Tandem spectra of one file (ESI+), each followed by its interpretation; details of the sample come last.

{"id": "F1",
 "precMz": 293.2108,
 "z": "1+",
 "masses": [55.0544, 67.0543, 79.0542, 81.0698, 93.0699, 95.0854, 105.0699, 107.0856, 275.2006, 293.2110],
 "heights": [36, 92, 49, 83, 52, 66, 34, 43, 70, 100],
 "assignment": ["C4H7+", "C5H7+", "C6H7+", "C6H9+", "C7H9+", "C7H11+", "C8H9+", "C8H11+", "C18H27O2+ (loss of H2O)", "C18H29O3+ (precursor)"]}
Result: Ion formula C18H29O3+; adduct and structure open. Class: Fatty Acyls. Estimated probability 1.00. Elutes at 6.5 min.

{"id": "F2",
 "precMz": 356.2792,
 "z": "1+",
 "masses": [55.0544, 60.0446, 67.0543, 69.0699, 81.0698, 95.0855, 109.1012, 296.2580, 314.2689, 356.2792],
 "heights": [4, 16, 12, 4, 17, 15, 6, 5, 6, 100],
 "assignment": ["C4H7+", "C2H6NO+", "C5H7+", "C5H9+", "C6H9+", "C7H11+", "C8H13+", "C18H34NO2+ (loss of C2H4O2)", "C18H36NO3+ (loss of C2H2O)", "C20H38NO4+ (precursor)"]}
Result: Ion formula C20H38NO4+; adduct and structure open. Estimated probability 1.00. Elutes at 6.5 min.

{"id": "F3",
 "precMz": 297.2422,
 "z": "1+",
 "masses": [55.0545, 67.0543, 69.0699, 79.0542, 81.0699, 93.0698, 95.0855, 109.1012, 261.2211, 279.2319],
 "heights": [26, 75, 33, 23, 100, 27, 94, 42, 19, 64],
 "assignment": ["C4H7+", "C5H7+", "C5H9+", "C6H7+", "C6H9+", "C7H9+", "C7H11+", "C8H13+", "C18H29O+ (loss of 2 H2O)", "C18H31O2+ (loss of H2O)"]}
Result: Ion formula C18H33O3+; adduct and structure open. Estimated probability 1.00. Elutes at 6.4 min.

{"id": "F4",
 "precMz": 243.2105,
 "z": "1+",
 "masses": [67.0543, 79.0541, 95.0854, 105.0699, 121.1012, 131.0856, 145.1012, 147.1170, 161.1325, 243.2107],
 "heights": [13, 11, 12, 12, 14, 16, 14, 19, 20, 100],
 "assignment": ["C5H7+", "C6H7+", "C7H11+", "C8H9+", "C9H13+", "C10H11+", "C11H13+ (loss of C7H14)", "C11H15+ (loss of C7H12)", "C12H17+ (loss of C6H10)", "C18H27+ (precursor)"]}
Result: Ion formula C18H27+; adduct and structure open. Estimated probability 1.00. Elutes at 6.5 min.

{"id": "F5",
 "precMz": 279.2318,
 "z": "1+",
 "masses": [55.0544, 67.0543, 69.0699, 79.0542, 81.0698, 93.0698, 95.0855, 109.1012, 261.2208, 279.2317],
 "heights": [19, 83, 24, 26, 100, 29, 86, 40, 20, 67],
 "assignment": ["C4H7+", "C5H7+", "C5H9+", "C6H7+", "C6H9+", "C7H9+", "C7H11+", "C8H13+", "C18H29O+ (loss of H2O)", "C18H31O2+ (precursor)"]}
Result: Ion formula C18H31O2+; adduct and structure open. Class: Fatty Acyls. Estimated probability 1.00. Elutes at 6.5 min.

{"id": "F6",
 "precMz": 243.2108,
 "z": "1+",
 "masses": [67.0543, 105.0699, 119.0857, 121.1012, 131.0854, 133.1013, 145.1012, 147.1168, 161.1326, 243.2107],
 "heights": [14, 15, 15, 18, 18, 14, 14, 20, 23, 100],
 "assignment": ["C5H7+", "C8H9+", "C9H11+", "C9H13+", "C10H11+", "C10H13+", "C11H13+ (loss of C7H14)", "C11H15+ (loss of C7H12)", "C12H17+ (loss of C6H10)", "C18H27+ (precursor)"]}
Result: Ion formula C18H27+; adduct and structure open. Estimated probability 1.00. Elutes at 6.4 min.

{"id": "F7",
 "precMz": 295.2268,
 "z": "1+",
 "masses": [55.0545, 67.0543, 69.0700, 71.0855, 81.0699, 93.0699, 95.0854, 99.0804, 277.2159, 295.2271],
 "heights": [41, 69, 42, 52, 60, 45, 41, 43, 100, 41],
 "assignment": ["C4H7+", "C5H7+", "C5H9+", "C5H11+", "C6H9+", "C7H9+", "C7H11+", "C6H11O+", "C18H29O2+ (loss of H2O)", "C18H31O3+ (precursor)"]}
Result: Ion formula C18H31O3+; adduct and structure open. Estimated probability 1.00. Elutes at 6.5 min.

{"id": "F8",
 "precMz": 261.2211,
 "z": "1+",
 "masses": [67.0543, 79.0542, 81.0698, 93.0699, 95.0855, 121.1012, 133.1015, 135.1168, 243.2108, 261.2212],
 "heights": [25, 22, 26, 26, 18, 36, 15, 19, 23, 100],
 "assignment": ["C5H7+", "C6H7+", "C6H9+", "C7H9+", "C7H11+", "C9H13+", "C10H13+", "C10H15+", "C18H27+ (loss of H2O)", "C18H29O+ (precursor)"]}
Result: Ion formula C18H29O+; adduct and structure open. Estimated probability 1.00. Elutes at 6.4 min.

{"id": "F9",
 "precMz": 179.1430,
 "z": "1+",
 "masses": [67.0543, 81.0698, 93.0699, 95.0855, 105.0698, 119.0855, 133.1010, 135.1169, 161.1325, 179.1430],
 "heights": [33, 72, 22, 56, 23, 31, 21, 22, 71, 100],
 "assignment": ["C5H7+", "C6H9+ (loss of C6H10O)", "C7H9+ (loss of C5H10O)", "C7H11+ (loss of C5H8O)", "C8H9+ (loss of C4H10O)", "C9H11+ (loss of C3H8O)", "C10H13+ (loss of C2H6O)", "C10H15+ (loss of C2H4O)", "C12H17+ (loss of H2O)", "C12H19O+ (precursor)"]}
Result: Level 3: related to the [M+H-2H2O]+ ion of 12-Hydroxy lauric acid, O=C(O)CCCCCCCCCCCO, with -H2 (-2.0157 Da). That gives C12H19O+. The scaffold is a hypothesis. Elutes at 6.4 min.

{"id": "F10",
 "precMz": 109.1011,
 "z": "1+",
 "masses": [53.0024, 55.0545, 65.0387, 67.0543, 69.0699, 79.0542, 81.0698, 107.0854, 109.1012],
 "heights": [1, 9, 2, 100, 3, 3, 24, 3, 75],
 "assignment": ["", "C4H7+ (loss of C4H6)", "", "C5H7+ (loss of C3H6)", "", "", "C6H9+ (loss of C2H4)", "", "C8H13+ (precursor)"]}
Result: Ion formula C8H13+; adduct and structure open. Estimated probability 1.00. Elutes at 6.4 min.

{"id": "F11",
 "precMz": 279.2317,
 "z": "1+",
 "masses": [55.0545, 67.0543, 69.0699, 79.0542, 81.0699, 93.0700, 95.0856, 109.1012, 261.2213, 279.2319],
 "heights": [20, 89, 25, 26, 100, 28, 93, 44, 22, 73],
 "assignment": ["C4H7+", "C5H7+", "C5H9+", "C6H7+", "C6H9+", "C7H9+", "C7H11+", "C8H13+", "C18H29O+ (loss of H2O)", "C18H31O2+ (precursor)"]}
Result: Ion formula C18H31O2+; adduct and structure open. Class: Fatty Acyls. Estimated probability 1.00. Elutes at 6.4 min.

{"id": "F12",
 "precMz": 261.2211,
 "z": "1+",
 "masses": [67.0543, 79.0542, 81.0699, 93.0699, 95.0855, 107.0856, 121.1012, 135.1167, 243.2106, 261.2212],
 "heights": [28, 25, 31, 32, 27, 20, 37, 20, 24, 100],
 "assignment": ["C5H7+", "C6H7+", "C6H9+", "C7H9+", "C7H11+", "C8H11+", "C9H13+", "C10H15+", "C18H27+ (loss of H2O)", "C18H29O+ (precursor)"]}
Result: Ion formula C18H29O+; adduct and structure open. Estimated probability 1.00. Elutes at 6.5 min.

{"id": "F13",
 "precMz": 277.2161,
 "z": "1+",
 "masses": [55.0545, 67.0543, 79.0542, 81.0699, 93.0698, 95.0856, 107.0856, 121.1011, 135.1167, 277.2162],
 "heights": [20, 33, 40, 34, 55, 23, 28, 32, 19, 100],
 "assignment": ["C4H7+", "C5H7+", "C6H7+", "C6H9+", "C7H9+", "C7H11+", "C8H11+", "C9H13+", "C10H15+", "C18H29O2+ (precursor)"]}
Result: Ion formula C18H29O2+; adduct and structure open. Estimated probability 1.00. Elutes at 6.5 min.

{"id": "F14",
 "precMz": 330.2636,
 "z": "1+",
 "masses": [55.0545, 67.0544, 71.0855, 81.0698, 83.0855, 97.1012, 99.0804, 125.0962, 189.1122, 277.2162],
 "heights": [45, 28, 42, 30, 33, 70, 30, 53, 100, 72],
 "assignment": ["C4H7+", "C5H7+", "C5H11+", "C6H9+", "C6H11+", "C7H13+", "C6H11O+", "C8H13O+", "C9H17O4+", "C18H29O2+ (loss of 2 H2O + NH3)"]}
Result: Ion formula C18H36NO4+; adduct and structure open. Class: Fatty Acyls. Estimated probability 1.00. Elutes at 6.5 min.

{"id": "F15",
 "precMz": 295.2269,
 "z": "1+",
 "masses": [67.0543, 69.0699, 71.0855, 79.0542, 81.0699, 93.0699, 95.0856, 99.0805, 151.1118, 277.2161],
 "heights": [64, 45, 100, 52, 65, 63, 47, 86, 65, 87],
 "assignment": ["C5H7+", "C5H9+", "C5H11+", "C6H7+", "C6H9+", "C7H9+", "C7H11+", "C6H11O+", "C10H15O+", "C18H29O2+ (loss of H2O)"]}
Result: Ion formula C18H31O3+; adduct and structure open. Estimated probability 1.00. Elutes at 6.4 min.

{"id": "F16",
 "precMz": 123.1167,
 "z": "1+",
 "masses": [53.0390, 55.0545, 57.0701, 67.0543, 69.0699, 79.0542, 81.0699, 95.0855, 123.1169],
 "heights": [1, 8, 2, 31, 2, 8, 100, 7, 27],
 "assignment": ["", "C4H7+ (loss of C5H8)", "", "C5H7+ (loss of C4H8)", "", "C6H7+ (loss of C3H8)", "C6H9+ (loss of C3H6)", "C7H11+ (loss of C2H4)", "C9H15+ (precursor)"]}
Result: Ion formula C9H15+; adduct and structure open. Estimated probability 1.00. Elutes at 6.5 min.

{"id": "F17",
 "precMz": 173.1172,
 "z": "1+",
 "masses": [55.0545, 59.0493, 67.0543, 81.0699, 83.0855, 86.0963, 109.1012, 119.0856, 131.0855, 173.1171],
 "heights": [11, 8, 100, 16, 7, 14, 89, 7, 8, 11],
 "assignment": ["C4H7+", "C3H7O+", "C5H7+", "C6H9+ (loss of C3H8O3)", "C6H11+ (loss of C3H6O3)", "", "C8H13+ (loss of CH2O2 + H2O)", "C9H11+ (loss of 3 H2O)", "", "C9H17O3+ (precursor)"]}
Result: The ion is best explained as C9H17O3+. Elutes at 6.5 min.

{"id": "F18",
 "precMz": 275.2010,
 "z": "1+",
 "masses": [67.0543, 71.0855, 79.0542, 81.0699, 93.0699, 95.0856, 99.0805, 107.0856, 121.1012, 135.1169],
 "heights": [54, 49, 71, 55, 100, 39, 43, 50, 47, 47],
 "assignment": ["C5H7+", "C5H11+", "C6H7+", "C6H9+", "C7H9+", "C7H11+", "C6H11O+", "C8H11+", "C9H13+", "C10H15+"]}
Result: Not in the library, but it fragments like FA 18:4 offset by -2.0157 = -H2. That gives C18H26O2 ([M+H]+). Likely change: two fewer hydrogens (one more ring or double bond). The link is tentative. Elutes at 6.4 min.

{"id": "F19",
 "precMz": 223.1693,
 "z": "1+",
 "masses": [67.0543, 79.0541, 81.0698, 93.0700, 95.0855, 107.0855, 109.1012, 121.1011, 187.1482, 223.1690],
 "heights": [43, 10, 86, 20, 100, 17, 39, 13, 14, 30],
 "assignment": ["C5H7+", "C6H7+", "C6H9+", "C7H9+", "C7H11+", "C8H11+", "C8H13+", "C9H13+", "C14H19+ (loss of 2 H2O)", "C14H23O2+ (precursor)"]}
Result: Ion formula C14H23O2+; adduct and structure open. Estimated probability 1.00. Elutes at 6.4 min.

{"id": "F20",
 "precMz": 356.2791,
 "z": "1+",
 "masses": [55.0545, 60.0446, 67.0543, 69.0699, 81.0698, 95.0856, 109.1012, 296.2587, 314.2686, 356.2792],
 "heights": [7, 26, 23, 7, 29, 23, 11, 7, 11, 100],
 "assignment": ["C4H7+", "C2H6NO+", "C5H7+", "C5H9+", "C6H9+", "C7H11+", "C8H13+", "C18H34NO2+ (loss of C2H4O2)", "C18H36NO3+ (loss of C2H2O)", "C20H38NO4+ (precursor)"]}
Result: Ion formula C20H38NO4+; adduct and structure open. Estimated probability 1.00. Elutes at 6.4 min.

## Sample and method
Sample origin: Mus musculus
Instrument: Q Exactive
Extract: 70% methanol
Genotype: heterozygous Baat knockout
Material: feces
Project: BAAT knockout mouse metabolome
Tags: Mouse, bile acid, BAAT
